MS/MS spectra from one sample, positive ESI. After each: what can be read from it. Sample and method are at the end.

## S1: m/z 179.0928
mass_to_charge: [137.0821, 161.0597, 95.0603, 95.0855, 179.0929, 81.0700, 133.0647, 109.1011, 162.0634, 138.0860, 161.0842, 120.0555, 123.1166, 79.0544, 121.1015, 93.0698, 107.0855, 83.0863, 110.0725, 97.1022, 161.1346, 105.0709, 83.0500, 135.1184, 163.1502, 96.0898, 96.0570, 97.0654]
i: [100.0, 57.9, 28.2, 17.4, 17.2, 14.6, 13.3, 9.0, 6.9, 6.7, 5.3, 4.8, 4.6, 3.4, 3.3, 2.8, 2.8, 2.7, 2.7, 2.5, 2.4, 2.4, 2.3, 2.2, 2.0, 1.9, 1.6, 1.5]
annotation: ["C6H9N4+ (C2H2O lost)", null, "C5H7N2+ (C3H4N2O lost)", null, "C8H11N4O+ precursor", "C6H9+ (C2H2N4O lost)", null, null, null, null, null, "C6H6N3+ (C2H5NO lost)", null, null, null, null, null, null, null, null, null, null, null, null, null, null, null, null]
-> Ion formula C8H11N4O+; adduct and structure open. Confidence 0.97. Eluted at 0.3 min.
Possible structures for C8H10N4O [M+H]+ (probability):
0.12 5-methyl-3-[(5-methylpyrazol-1-yl)methyl]-1,2,4-oxadiazole, Cc1nc(Cn2nccc2C)no1
0.05 5-methyl-3-[(3-methylpyrazol-1-yl)methyl]-1,2,4-oxadiazole, Cc1ccn(Cc2noc(C)n2)n1
0.04 5-methyl-3-[(4-methylpyrazol-1-yl)methyl]-1,2,4-oxadiazole, Cc1cnn(Cc2noc(C)n2)c1
0.79 none of these

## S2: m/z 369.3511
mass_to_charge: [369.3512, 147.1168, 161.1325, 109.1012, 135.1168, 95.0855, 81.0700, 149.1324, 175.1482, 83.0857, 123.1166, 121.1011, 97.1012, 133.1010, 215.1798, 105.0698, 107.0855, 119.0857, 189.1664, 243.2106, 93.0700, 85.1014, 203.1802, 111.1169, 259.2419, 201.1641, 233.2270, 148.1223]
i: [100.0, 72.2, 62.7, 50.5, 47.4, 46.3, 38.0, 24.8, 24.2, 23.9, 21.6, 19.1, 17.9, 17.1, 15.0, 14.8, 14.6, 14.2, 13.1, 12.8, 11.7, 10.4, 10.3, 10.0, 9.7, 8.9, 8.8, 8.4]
annotation: ["C27H45+ precursor", "C11H15+", "C12H17+", "C8H13+", null, "C7H11+", "C6H9+", "C11H17+", "C13H19+ (C14H26 lost)", "C6H11+", null, null, "C7H13+", "C10H13+", "C16H23+ (C11H22 lost)", "C8H9+", "C8H11+", "C9H11+", null, "C18H27+ (C9H18 lost)", "C7H9+", "C6H13+", "C15H23+ (C12H22 lost)", "C8H15+", "C19H31+ (C8H14 lost)", "C15H21+ (C12H24 lost)", "C17H29+ (C10H16 lost)", null]
-> Ion formula C27H45+; adduct and structure open. Confidence 1.00. Eluted at 0.3 min.

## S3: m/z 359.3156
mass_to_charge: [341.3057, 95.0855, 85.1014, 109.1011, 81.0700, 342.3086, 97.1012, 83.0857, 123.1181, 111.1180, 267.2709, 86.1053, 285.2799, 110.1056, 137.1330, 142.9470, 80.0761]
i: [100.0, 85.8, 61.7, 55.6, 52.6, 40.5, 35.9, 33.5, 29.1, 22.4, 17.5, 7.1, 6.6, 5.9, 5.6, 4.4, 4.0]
annotation: ["C21H41O3+ (H2O lost)", "C7H11+", "C6H13+", "C8H13+", "C6H9+", null, "C7H13+", "C6H11+", null, null, null, null, "C18H37O2+ (C3H6O2 lost)", null, "C10H17+", null, null]
-> C21H42O4, [M+H]+: MG 18:0 or an isomer (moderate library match). Eluted at 0.3 min.

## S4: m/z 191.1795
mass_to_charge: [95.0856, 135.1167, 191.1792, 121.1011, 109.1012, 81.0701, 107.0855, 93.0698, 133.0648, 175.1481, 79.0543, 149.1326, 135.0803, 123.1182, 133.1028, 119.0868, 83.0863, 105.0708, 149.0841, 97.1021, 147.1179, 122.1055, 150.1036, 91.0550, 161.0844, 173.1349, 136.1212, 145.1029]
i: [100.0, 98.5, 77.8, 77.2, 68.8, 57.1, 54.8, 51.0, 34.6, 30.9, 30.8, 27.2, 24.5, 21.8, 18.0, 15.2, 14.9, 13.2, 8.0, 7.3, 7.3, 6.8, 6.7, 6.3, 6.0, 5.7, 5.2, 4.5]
annotation: ["C7H11+ (C7H12 lost)", null, "C14H23+ precursor", null, "C8H13+ (C6H10 lost)", "C6H9+ (C8H14 lost)", "C8H11+ (C6H12 lost)", "C7H9+ (C7H14 lost)", null, "C13H19+ (CH4 lost)", "C6H7+ (C8H16 lost)", "C11H17+ (C3H6 lost)", null, null, null, null, "C6H11+ (C8H12 lost)", "C8H9+ (C6H14 lost)", null, "C7H13+ (C7H10 lost)", null, null, null, "C7H7+ (C7H16 lost)", null, null, null, null]
-> Ion formula C14H23+; adduct and structure open. Confidence 1.00. Eluted at 0.3 min.

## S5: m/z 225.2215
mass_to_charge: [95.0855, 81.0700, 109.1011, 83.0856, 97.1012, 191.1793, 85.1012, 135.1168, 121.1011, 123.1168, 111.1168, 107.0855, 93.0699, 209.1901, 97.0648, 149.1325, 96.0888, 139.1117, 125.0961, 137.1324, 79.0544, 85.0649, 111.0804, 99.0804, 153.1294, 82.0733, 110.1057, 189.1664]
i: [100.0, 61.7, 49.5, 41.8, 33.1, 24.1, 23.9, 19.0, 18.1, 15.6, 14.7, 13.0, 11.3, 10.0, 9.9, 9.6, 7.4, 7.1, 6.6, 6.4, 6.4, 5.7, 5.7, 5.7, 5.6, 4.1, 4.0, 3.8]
annotation: ["C7H11+ (C8H18O lost)", "C6H9+ (C9H20O lost)", "C8H13+ (C7H16O lost)", "C6H11+ (C9H18O lost)", "C7H13+ (C8H16O lost)", "C14H23+ (CH6O lost)", "C6H13+ (C9H16O lost)", null, null, null, "C8H15+ (C7H14O lost)", "C8H11+ (C7H18O lost)", "C7H9+ (C8H20O lost)", "C14H25O+ (CH4 lost)", "C6H9O+ (C9H20 lost)", null, null, "C9H15O+ (C6H14 lost)", "C8H13O+ (C7H16 lost)", "C10H17+ (C5H12O lost)", "C6H7+ (C9H22O lost)", "C5H9O+ (C10H20 lost)", "C7H11O+ (C8H18 lost)", "C6H11O+ (C9H18 lost)", null, null, null, null]
-> Ion formula C15H29O+; adduct and structure open. Confidence 0.99. Eluted at 0.3 min.

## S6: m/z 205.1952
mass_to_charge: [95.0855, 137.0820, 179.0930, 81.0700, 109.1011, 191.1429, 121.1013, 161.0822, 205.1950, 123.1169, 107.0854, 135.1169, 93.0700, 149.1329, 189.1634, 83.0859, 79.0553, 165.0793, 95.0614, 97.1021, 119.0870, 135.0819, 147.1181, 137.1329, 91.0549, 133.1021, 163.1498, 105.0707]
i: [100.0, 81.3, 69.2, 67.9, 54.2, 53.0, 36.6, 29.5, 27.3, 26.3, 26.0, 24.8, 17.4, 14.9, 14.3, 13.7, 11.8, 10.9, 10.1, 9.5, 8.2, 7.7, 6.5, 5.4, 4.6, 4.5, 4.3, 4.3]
annotation: ["C7H11+ (C8H14 lost)", null, null, "C6H9+ (C9H16 lost)", "C8H13+ (C7H12 lost)", null, null, null, "C15H25+ precursor", null, "C8H11+ (C7H14 lost)", null, "C7H9+ (C8H16 lost)", "C11H17+ (C4H8 lost)", "C14H21+ (CH4 lost)", "C6H11+ (C9H14 lost)", null, null, null, "C7H13+ (C8H12 lost)", null, null, null, "C10H17+ (C5H8 lost)", "C7H7+ (C8H18 lost)", "C10H13+ (C5H12 lost)", null, "C8H9+ (C7H16 lost)"]
-> Ion formula C15H25+; adduct and structure open. Confidence 0.99. Eluted at 0.3 min.

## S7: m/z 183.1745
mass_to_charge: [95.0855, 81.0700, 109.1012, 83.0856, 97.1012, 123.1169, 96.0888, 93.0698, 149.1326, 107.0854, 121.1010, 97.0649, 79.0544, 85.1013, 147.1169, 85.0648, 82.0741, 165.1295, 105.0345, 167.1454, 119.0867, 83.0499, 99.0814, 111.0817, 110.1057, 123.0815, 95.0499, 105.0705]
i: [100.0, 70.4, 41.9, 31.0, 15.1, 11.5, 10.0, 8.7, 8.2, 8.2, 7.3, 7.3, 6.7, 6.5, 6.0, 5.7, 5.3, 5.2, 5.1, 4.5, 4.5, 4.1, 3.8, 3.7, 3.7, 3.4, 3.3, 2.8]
annotation: ["C7H11+ (C5H12O lost)", "C6H9+ (C6H14O lost)", "C8H13+ (C4H10O lost)", "C6H11+ (C6H12O lost)", "C7H13+ (C5H10O lost)", null, null, "C7H9+ (C5H14O lost)", "C11H17+ (CH6O lost)", null, null, "C6H9O+ (C6H14 lost)", "C6H7+ (C6H16O lost)", "C6H13+ (C6H10O lost)", null, "C5H9O+ (C7H14 lost)", null, null, null, null, null, "C5H7O+ (C7H16 lost)", null, null, null, null, null, null]
-> C12H23O+; most likely C12H22O as [M+H]+. No structure assigned. Confidence 0.92. Eluted at 0.3 min.
Possible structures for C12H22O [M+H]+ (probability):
0.06 Cyclododecanone, O=C1CCCCCCCCCCC1
0.04 dodec-8-enal, CCCC=CCCCCCCC=O
0.90 none of these

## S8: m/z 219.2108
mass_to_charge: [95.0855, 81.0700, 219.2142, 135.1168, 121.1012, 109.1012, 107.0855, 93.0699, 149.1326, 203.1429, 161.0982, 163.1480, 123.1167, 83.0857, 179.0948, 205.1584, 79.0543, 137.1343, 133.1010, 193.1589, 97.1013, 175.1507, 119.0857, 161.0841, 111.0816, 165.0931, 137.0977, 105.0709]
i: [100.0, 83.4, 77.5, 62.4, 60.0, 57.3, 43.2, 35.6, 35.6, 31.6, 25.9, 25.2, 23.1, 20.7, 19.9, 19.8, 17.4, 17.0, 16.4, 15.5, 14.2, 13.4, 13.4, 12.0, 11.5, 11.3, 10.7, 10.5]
annotation: ["C7H11+ (C9H16 lost)", "C6H9+ (C10H18 lost)", null, null, null, "C8H13+ (C8H14 lost)", "C8H11+ (C8H16 lost)", "C7H9+ (C9H18 lost)", "C11H17+ (C5H10 lost)", null, null, "C12H19+ (C4H8 lost)", null, "C6H11+ (C10H16 lost)", null, null, "C6H7+ (C10H20 lost)", null, "C10H13+ (C6H14 lost)", null, "C7H13+ (C9H14 lost)", null, "C9H11+ (C7H16 lost)", null, null, null, null, "C8H9+ (C8H18 lost)"]
-> Ion formula C16H27+; adduct and structure open. Confidence 1.00. Eluted at 0.3 min.

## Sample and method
The study covers: Homo sapiens, Propionibacterium acnes
Acquired on: Q Exactive
Study design: Hair follicle extracts were analysed to detect propimycin, a cyclic peptide potentially produced by Propionibacterium acnes in skin pores. Untargeted LC-MS was combined with targeted analysis. Samples include patient follicle extracts, colony samples, blanks and standards.
Preparation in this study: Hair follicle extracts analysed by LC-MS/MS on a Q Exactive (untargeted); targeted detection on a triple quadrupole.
Title: hair follicles propimycin detection
